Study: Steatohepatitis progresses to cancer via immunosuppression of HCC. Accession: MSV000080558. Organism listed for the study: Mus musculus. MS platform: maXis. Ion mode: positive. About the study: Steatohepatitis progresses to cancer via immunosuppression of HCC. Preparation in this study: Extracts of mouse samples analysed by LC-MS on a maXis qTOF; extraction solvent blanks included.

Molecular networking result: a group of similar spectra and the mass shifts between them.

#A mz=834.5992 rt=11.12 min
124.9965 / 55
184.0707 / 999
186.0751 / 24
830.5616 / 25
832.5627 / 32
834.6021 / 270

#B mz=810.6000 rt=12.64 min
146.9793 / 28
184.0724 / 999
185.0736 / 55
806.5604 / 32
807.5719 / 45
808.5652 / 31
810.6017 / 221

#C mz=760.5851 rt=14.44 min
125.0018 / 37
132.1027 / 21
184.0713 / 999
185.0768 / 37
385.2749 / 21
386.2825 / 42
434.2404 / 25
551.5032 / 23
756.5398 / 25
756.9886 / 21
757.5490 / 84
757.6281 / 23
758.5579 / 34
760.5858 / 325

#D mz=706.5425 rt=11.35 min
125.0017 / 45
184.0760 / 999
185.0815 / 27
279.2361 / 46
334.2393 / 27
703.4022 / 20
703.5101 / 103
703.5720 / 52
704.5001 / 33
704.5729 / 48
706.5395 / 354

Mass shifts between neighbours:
B to A: +23.9993, +C2
C to B: +50.0149, +C4H2
D to B: +104.0575, +C8H8

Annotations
B: Ion C46H85NO8P+, likely [M+H]+ of C46H84NO8P; structure open.
A: phosphatidylcholine; PC 40:6; C48H84NO8P; [M+H]+.
C: [M+H]+ of PC 34:1, C42H82NO8P (rule-based lipid annotation).
D: Assigned ions: 184.0760 C12H10NO+, 125.0017 C2H6O4P+. Lipid: PC 30:0 (C38H76NO8P, [M+H]+).
